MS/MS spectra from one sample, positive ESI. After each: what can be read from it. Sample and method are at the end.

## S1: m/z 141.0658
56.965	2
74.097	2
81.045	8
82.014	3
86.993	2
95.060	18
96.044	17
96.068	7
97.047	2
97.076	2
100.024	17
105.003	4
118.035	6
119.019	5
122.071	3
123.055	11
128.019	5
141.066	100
Likely formula C6H8N2O2 ([M+H]+, ion C6H9N2O2+). Retention time: 0.3 min.
Peak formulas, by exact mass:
- 141.066 = C6H9N2O2+ precursor
- 123.055 = C6H7N2O+
- 97.076 = C5H9N2+
- 96.044 = C5H6NO+
- 95.060 = C5H7N2+
- 81.045 = C4H5N2+
Possible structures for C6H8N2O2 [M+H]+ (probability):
- 0.48 imidazole propionate, O=C(O)CCc1c[nH]cn1
- 0.05 2-(1,2-dihydropyrazin-2-yl)acetic acid, O=C(O)CC1C=NC=CN1
- 0.47 other

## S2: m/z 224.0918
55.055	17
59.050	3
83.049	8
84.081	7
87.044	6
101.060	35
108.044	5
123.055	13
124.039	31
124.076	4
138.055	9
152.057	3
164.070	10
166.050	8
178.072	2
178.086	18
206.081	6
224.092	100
Composition C11H14NO4+; not identified further. Retention time: 0.3 min.
Peak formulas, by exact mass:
- 224.092 = C11H14NO4+ precursor
- 206.081 = C11H12NO3+
- 178.086 = C10H12NO2+
- 166.050 = C8H8NO3+
- 164.070 = C9H10NO2+
- 138.055 = C7H8NO2+
- 124.076 = C7H10NO+
- 124.039 = C6H6NO2+
- 108.044 = C6H6NO+
- 101.060 = C5H9O2+
- 87.044 = C4H7O2+
- 84.081 = C5H10N+
- 83.049 = C5H7O+
- 59.050 = C3H7O+
- 55.055 = C4H7+

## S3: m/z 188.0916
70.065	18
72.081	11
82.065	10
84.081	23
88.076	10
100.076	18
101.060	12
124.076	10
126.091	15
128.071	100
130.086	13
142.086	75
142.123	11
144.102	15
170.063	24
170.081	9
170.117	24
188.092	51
Likely formula C8H13NO4 ([M+H]+, ion C8H14NO4+). Retention time: 0.3 min.
Peak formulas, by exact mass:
- 188.092 = C8H14NO4+ precursor
- 170.081 = C8H12NO3+
- 144.102 = C7H14NO2+
- 142.086 = C7H12NO2+
- 130.086 = C6H12NO2+
- 128.071 = C6H10NO2+
- 126.091 = C7H12NO+
- 124.076 = C7H10NO+
- 101.060 = C5H9O2+
- 100.076 = C5H10NO+
- 88.076 = C4H10NO+
- 84.081 = C5H10N+
- 82.065 = C5H8N+
- 72.081 = C4H10N+
- 70.065 = C4H8N+

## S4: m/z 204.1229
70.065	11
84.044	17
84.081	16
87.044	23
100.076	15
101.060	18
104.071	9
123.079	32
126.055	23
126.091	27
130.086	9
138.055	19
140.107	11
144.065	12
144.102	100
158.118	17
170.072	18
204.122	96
Composition C9H18NO4+; not identified further. Retention time: 0.3 min.
Peak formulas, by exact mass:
- 204.122 = C9H18NO4+ precursor
- 158.118 = C8H16NO2+
- 144.102 = C7H14NO2+
- 144.065 = C6H10NO3+
- 140.107 = C8H14NO+
- 138.055 = C7H8NO2+
- 130.086 = C6H12NO2+
- 126.091 = C7H12NO+
- 126.055 = C6H8NO2+
- 104.071 = C4H10NO2+
- 101.060 = C5H9O2+
- 100.076 = C5H10NO+
- 87.044 = C4H7O2+
- 84.081 = C5H10N+
- 84.044 = C4H6NO+
- 70.065 = C4H8N+

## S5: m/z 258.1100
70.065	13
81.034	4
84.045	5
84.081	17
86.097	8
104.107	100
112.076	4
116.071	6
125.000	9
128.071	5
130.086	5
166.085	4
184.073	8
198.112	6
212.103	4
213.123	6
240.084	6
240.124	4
Composition C8H21NO6P+; not identified further. Retention time: 0.4 min.
Peak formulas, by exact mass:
- 184.073 = C5H15NO4P+
- 130.086 = C6H12NO2+
- 128.071 = C6H10NO2+
- 125.000 = C2H6O4P+
- 116.071 = C5H10NO2+
- 112.076 = C6H10NO+
- 104.107 = C5H14NO+
- 86.097 = C5H12N+
- 84.081 = C5H10N+
- 84.045 = C4H6NO+
- 81.034 = C5H5O+
- 70.065 = C4H8N+

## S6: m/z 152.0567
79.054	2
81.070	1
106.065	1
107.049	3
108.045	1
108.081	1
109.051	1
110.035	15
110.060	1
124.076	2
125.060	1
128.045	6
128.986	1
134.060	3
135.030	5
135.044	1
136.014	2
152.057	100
Composition C5H6N5O+; not identified further. Retention time: 0.4 min.
Peak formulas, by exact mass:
- 152.057 = C5H6N5O+ precursor
- 135.030 = C5H3N4O+
- 110.035 = C4H4N3O+
- 109.051 = C4H5N4+

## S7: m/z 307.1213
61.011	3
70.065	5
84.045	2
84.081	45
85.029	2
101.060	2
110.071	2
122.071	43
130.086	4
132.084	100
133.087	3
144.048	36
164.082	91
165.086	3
Likely formula C14H19N4O2S ([M]+, ion C14H19N4O2S+). Retention time: 0.4 min.
Peak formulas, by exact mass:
- 164.082 = C8H10N3O+
- 144.048 = C6H10NOS+
- 132.084 = C6H14NS+
- 130.086 = C6H12NO2+
- 122.071 = C6H8N3+
- 84.081 = C5H10N+
- 70.065 = C4H8N+
Possible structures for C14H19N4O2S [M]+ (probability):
- 0.23 CC(=O)OCCc1sc[n+](Cc2cnc(C)nc2N)c1C
- 0.13 CC(=O)Nc1nc(C)ncc1C[n+]1csc(CCO)c1C (in silico)
- 0.04 CC(=O)Nc1ccc(C[n+]2csc(CCO)c2C)c(N)n1
- 0.60 other

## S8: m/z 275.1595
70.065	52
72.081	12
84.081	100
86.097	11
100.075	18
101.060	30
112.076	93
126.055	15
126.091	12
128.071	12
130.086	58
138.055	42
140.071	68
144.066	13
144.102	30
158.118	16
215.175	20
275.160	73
Likely formula C12H22N2O5 ([M+H]+, ion C12H23N2O5+). Retention time: 0.5 min.
Peak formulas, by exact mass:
- 275.160 = C12H23N2O5+ precursor
- 158.118 = C8H16NO2+
- 144.102 = C7H14NO2+
- 144.066 = C6H10NO3+
- 140.071 = C7H10NO2+
- 138.055 = C7H8NO2+
- 130.086 = C6H12NO2+
- 128.071 = C6H10NO2+
- 126.091 = C7H12NO+
- 126.055 = C6H8NO2+
- 112.076 = C6H10NO+
- 101.060 = C5H9O2+
- 100.075 = C5H10NO+
- 86.097 = C5H12N+
- 84.081 = C5H10N+
- 72.081 = C4H10N+
- 70.065 = C4H8N+
Possible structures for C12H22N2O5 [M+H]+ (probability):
- 0.15 CC(C)C(NCC(=O)NC(C(=O)O)C(C)C)C(=O)O
- 0.85 other

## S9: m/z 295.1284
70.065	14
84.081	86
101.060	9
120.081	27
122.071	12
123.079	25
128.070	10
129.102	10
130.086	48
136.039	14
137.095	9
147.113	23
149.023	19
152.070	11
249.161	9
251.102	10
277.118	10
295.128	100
Likely formula C14H18N2O5 ([M+H]+, ion C14H19N2O5+). Retention time: 0.5 min.
Peak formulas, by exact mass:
- 295.128 = C14H19N2O5+ precursor
- 277.118 = C14H17N2O4+
- 251.102 = C12H15N2O4+
- 152.070 = C8H10NO2+
- 149.023 = C8H5O3+
- 147.113 = C6H15N2O2+
- 136.039 = C7H6NO2+
- 130.086 = C6H12NO2+
- 129.102 = C6H13N2O+
- 128.070 = C6H10NO2+
- 120.081 = C8H10N+
- 101.060 = C5H9O2+
- 84.081 = C5H10N+
- 70.065 = C4H8N+

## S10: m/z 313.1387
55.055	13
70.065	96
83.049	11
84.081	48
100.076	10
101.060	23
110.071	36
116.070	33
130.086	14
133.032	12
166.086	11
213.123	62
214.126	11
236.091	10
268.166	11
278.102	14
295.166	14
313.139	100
Likely formula C14H20N2O6 ([M+H]+, ion C14H21N2O6+). Retention time: 0.5 min.
Peak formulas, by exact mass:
- 313.139 = C14H21N2O6+ precursor
- 278.102 = C14H16NO5+
- 236.091 = C12H14NO4+
- 213.123 = C10H17N2O3+
- 166.086 = C9H12NO2+
- 130.086 = C6H12NO2+
- 116.070 = C5H10NO2+
- 101.060 = C5H9O2+
- 100.076 = C5H10NO+
- 84.081 = C5H10N+
- 83.049 = C5H7O+
- 70.065 = C4H8N+
- 55.055 = C4H7+
Possible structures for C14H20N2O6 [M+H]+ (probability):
- 0.19 O=C(O)CCC(=O)N1CCCC1C(=O)N1CCCC1C(=O)O (in silico)
- 0.81 other

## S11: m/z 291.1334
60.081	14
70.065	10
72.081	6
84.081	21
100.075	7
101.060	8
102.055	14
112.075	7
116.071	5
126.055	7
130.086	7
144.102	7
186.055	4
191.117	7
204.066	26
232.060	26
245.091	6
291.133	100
Ion formula probably C15H19N2O4+. Retention time: 0.5 min.
Peak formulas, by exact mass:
- 291.133 = C15H19N2O4+ precursor
- 245.091 = C13H13N2O3+
- 232.060 = C12H10NO4+
- 204.066 = C11H10NO3+
- 191.117 = C11H15N2O+
- 186.055 = C11H8NO2+
- 144.102 = C7H14NO2+
- 130.086 = C6H12NO2+
- 126.055 = C6H8NO2+
- 116.071 = C5H10NO2+
- 112.075 = C6H10NO+
- 102.055 = C4H8NO2+
- 101.060 = C5H9O2+
- 100.075 = C5H10NO+
- 84.081 = C5H10N+
- 72.081 = C4H10N+
- 70.065 = C4H8N+
- 60.081 = C3H10N+
Possible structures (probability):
- 0.15 C[N+](C)(C)CC(=O)Oc1ccc2[nH]cc(CC(=O)O)c2c1 as [M]+ (in silico)
- 0.05 2-(butanoylamino)-3-(5-hydroxy-1H-indol-3-yl)propanoic acid, CCCC(=O)NC(Cc1c[nH]c2ccc(O)cc12)C(=O)O as [M+H]+
- 0.80 other

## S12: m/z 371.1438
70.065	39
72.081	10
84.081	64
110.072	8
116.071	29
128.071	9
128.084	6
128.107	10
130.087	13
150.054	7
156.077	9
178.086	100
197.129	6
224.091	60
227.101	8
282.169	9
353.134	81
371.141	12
Formula C16H22N2O8 ([M+H]+), rings plus double bonds: 7. No structure assigned. Retention time: 0.6 min.
Peak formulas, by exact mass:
- 371.141 = C16H23N2O8+ precursor
- 353.134 = C16H21N2O7+
- 224.091 = C11H14NO4+
- 197.129 = C10H17N2O2+
- 178.086 = C10H12NO2+
- 150.054 = C8H8NO2+
- 130.087 = C6H12NO2+
- 128.107 = C7H14NO+
- 128.071 = C6H10NO2+
- 116.071 = C5H10NO2+
- 84.081 = C5H10N+
- 72.081 = C4H10N+
- 70.065 = C4H8N+

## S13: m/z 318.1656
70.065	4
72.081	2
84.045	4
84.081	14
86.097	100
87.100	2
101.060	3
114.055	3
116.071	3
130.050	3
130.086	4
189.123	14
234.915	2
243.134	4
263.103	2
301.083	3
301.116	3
Likely formula C13H23N3O6 ([M+H]+, ion C13H24N3O6+). Retention time: 0.6 min.
Peak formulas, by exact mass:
- 189.123 = C8H17N2O3+
- 130.086 = C6H12NO2+
- 86.097 = C5H12N+
- 84.081 = C5H10N+
Possible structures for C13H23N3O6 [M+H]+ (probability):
- 0.17 gamma-Glu-Leu-Gly, CC(C)CC(NC(=O)CCC(N)C(=O)O)C(=O)NCC(=O)O
- 0.83 other

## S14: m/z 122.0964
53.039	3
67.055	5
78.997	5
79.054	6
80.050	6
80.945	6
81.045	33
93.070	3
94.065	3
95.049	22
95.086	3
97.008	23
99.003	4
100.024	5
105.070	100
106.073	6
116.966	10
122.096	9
Composition C8H12N+; not identified further. Class: Benzene and substituted derivatives. Retention time: 0.7 min.
Peak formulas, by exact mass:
- 122.096 = C8H12N+ precursor
- 105.070 = C8H9+
- 80.050 = C5H6N+
- 79.054 = C6H7+
- 67.055 = C5H7+

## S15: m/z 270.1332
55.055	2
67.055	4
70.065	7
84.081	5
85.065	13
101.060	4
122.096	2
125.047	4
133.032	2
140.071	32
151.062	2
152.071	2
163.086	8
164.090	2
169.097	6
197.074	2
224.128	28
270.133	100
Ion formula probably C13H20NO5+. Retention time: 0.7 min.
Peak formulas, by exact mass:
- 270.133 = C13H20NO5+ precursor
- 224.128 = C12H18NO3+
- 152.071 = C8H10NO2+
- 140.071 = C7H10NO2+
- 125.047 = C6H7NO2+•
- 122.096 = C8H12N+
- 101.060 = C5H9O2+
- 85.065 = C5H9O+
- 84.081 = C5H10N+
- 70.065 = C4H8N+
- 67.055 = C5H7+
- 55.055 = C4H7+

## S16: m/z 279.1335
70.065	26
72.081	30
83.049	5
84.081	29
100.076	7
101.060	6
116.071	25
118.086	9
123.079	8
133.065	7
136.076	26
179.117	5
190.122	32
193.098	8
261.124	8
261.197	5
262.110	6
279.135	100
Likely formula C14H18N2O4 ([M+H]+, ion C14H19N2O4+). Retention time: 0.7 min.
Peak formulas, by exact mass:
- 279.135 = C14H19N2O4+ precursor
- 261.124 = C14H17N2O3+
- 193.098 = C10H13N2O2+
- 190.122 = C12H16NO+
- 179.117 = C10H15N2O+
- 136.076 = C8H10NO+
- 133.065 = C9H9O+
- 118.086 = C5H12NO2+
- 116.071 = C5H10NO2+
- 101.060 = C5H9O2+
- 100.076 = C5H10NO+
- 84.081 = C5H10N+
- 83.049 = C5H7O+
- 72.081 = C4H10N+
- 70.065 = C4H8N+

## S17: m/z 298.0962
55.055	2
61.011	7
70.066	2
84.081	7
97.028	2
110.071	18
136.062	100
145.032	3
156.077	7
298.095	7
[M+H]+ of C11H15N5O3S: 5'-methylthioadenosine, CSCC1OC(n2cnc3c(N)ncnc32)C(O)C1O. Retention time: 0.9 min.
Peak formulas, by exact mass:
- 298.095 = C11H16N5O3S+ precursor
- 156.077 = C6H10N3O2+
- 136.062 = C5H6N5+ protonated adenine
- 110.071 = C5H8N3+
- 84.081 = C5H10N+
- 61.011 = C2H5S+
Possible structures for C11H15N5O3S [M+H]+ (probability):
- 0.92 5'-methylthioadenosine, CSCC1OC(n2cnc3c(N)ncnc32)C(O)C1O
- 0.08 other

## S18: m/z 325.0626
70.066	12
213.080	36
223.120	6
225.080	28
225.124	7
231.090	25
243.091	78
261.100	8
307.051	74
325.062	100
Not annotated. Retention time: 1.2 min.

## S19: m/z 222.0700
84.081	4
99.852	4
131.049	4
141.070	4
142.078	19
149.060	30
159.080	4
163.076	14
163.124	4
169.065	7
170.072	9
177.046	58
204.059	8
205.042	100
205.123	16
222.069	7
Composition C12H13ClNO+; not identified further. Retention time: 2.0 min.
Peak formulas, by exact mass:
- 222.069 = C12H13ClNO+ precursor
- 205.042 = C12H10ClO+
- 177.046 = C11H10Cl+
- 159.080 = C11H11O+
- 142.078 = C11H10+•

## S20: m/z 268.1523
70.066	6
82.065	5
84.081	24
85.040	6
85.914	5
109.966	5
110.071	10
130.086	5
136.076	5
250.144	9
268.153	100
Composition C12H23NNaO4+; not identified further. Another ion of the same compound would help confirm this. Retention time: 2.0 min.
Peak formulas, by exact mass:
- 268.153 = C12H23NNaO4+ precursor
- 136.076 = C8H10NO+
- 130.086 = C6H12NO2+
- 84.081 = C5H10N+
- 82.065 = C5H8N+
- 70.066 = C4H8N+

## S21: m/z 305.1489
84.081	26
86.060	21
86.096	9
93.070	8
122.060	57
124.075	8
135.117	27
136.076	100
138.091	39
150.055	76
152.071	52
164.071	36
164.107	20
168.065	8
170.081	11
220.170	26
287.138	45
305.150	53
Likely formula C16H20N2O4 ([M+H]+, ion C16H21N2O4+). Retention time: 2.2 min.
Peak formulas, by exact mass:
- 305.150 = C16H21N2O4+ precursor
- 287.138 = C16H19N2O3+
- 170.081 = C8H12NO3+
- 168.065 = C8H10NO3+
- 164.107 = C10H14NO+
- 164.071 = C9H10NO2+
- 152.071 = C8H10NO2+
- 150.055 = C8H8NO2+
- 138.091 = C8H12NO+
- 136.076 = C8H10NO+
- 135.117 = C10H15+
- 124.075 = C7H10NO+
- 122.060 = C7H8NO+
- 93.070 = C7H9+
- 86.096 = C5H12N+
- 86.060 = C4H8NO+
- 84.081 = C5H10N+

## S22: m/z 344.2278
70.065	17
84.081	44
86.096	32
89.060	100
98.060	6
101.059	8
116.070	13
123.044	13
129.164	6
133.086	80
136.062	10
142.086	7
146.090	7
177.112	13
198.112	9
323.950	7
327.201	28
Composition C14H34NO8+; not identified further. Retention time: 2.3 min.
Peak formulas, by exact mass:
- 327.201 = C14H31O8+
- 177.112 = C8H17O4+
- 133.086 = C6H13O3+
- 129.164 = C9H21+
- 123.044 = C7H7O2+
- 101.059 = C5H9O2+
- 89.060 = C4H9O2+

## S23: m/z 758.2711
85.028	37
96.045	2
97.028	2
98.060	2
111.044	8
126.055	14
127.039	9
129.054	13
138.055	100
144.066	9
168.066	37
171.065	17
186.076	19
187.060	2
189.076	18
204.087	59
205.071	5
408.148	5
Composition C30H48NO21+; not identified further. Retention time: 2.4 min.
Peak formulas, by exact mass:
- 408.148 = C16H26NO11+
- 205.071 = C8H13O6+
- 204.087 = C8H14NO5+
- 189.076 = C8H13O5+
- 186.076 = C8H12NO4+
- 171.065 = C8H11O4+
- 168.066 = C8H10NO3+
- 144.066 = C6H10NO3+
- 138.055 = C7H8NO2+
- 129.054 = C6H9O3+
- 127.039 = C6H7O3+
- 126.055 = C6H8NO2+
- 111.044 = C6H7O2+
- 85.028 = C4H5O2+

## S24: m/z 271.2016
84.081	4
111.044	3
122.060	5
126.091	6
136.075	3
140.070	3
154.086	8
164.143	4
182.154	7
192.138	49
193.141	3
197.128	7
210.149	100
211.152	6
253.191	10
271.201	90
Ion formula probably C14H27N2O3+. Retention time: 2.6 min.
Peak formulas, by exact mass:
- 271.201 = C14H27N2O3+ precursor
- 253.191 = C14H25N2O2+
- 210.149 = C12H20NO2+
- 197.128 = C10H17N2O2+
- 192.138 = C12H18NO+
- 182.154 = C11H20NO+
- 154.086 = C8H12NO2+
- 126.091 = C7H12NO+
- 122.060 = C7H8NO+
- 84.081 = C5H10N+

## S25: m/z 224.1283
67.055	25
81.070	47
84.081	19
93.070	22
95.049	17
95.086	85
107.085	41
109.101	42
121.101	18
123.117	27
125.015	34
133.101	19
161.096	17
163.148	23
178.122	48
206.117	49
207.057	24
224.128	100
Composition C12H18NO3+; not identified further. Retention time: 2.6 min.
Peak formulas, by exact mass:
- 224.128 = C12H18NO3+ precursor
- 206.117 = C12H16NO2+
- 178.122 = C11H16NO+
- 161.096 = C11H13O+
- 133.101 = C10H13+
- 123.117 = C9H15+
- 121.101 = C9H13+
- 109.101 = C8H13+
- 107.085 = C8H11+
- 95.086 = C7H11+
- 95.049 = C6H7O+
- 93.070 = C7H9+
- 84.081 = C5H10N+
- 81.070 = C6H9+
- 67.055 = C5H7+

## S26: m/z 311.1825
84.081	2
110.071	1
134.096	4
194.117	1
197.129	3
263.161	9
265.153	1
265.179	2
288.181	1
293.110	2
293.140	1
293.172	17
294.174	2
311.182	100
C13H23N6O3+ fits the precursor and fragments; [M+H]+ of C13H22N6O3. Structure not assigned. Retention time: 2.6 min.
Peak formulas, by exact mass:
- 311.182 = C13H23N6O3+ precursor
- 293.172 = C13H21N6O2+
- 263.161 = C12H19N6O+
- 197.129 = C10H17N2O2+
- 134.096 = C9H12N+
- 110.071 = C5H8N3+
- 84.081 = C5H10N+

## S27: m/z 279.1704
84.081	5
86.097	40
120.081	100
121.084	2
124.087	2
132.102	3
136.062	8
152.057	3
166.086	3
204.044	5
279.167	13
H-Phe-Leu-OH, C15H22N2O3, [M+H]+, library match (level 2). SMILES CC(C)CC(NC(=O)C(N)Cc1ccccc1)C(=O)O The isomer Phenylalanylisoleucine (CCC(C)C(NC(=O)C(N)Cc1ccccc1)C(=O)O) fits about as well. Retention time: 2.7 min.
Peak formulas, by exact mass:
- 279.167 = C15H23N2O3+ precursor
- 132.102 = C6H14NO2+
- 120.081 = C8H10N+
- 86.097 = C5H12N+
- 84.081 = C5H10N+

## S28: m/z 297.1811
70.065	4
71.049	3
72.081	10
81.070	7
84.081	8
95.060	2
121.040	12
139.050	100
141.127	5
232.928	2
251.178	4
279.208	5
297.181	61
Ion formula probably C15H25N2O4+. Another ion of the same compound would help confirm this. Retention time: 2.8 min.
Peak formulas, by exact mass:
- 297.181 = C15H25N2O4+ precursor
- 141.127 = C9H17O+
- 139.050 = C6H7N2O2+
- 121.040 = C6H5N2O+
- 84.081 = C5H10N+
- 81.070 = C6H9+
- 72.081 = C4H10N+
- 70.065 = C4H8N+

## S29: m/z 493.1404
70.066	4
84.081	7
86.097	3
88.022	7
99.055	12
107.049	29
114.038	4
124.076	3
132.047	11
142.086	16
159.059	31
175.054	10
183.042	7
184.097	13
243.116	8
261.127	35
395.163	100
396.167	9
Likely formula C19H29N2O9PS ([M+H]+, ion C19H30N2O9PS+). Class: Carboxylic acids and derivatives. Retention time: 2.8 min.
Peak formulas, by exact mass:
- 395.163 = C19H27N2O5S+
- 184.097 = C9H14NO3+
- 183.042 = C5H12O5P+
- 159.059 = C6H11N2OS+
- 142.086 = C7H12NO2+
- 132.047 = C5H10NOS+
- 107.049 = C7H7O+
- 99.055 = C4H7N2O+
- 88.022 = C3H6NS+
- 84.081 = C5H10N+
Possible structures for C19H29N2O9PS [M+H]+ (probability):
- 0.19 CC(C)(COP(=O)(O)O)C(O)C(=O)NCCC(=O)NCCSC(=O)Cc1ccc(O)cc1 (in silico)
- 0.81 other

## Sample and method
Source: Mus musculus
Instrument: Q Exactive
Sleep: ad libitum
Extract: methanol-water (1:1)
Strain: C57BL/6N
Method: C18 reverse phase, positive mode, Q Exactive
Latitude and longitude as deposited: 42.06 N, 87.67 W
Treatment: BBS (control)
Time: surgery
Material: stool
Dataset: ONR Primary - Stool
Keywords: sleep, GNPS, ONR, Stool, Metabolomics
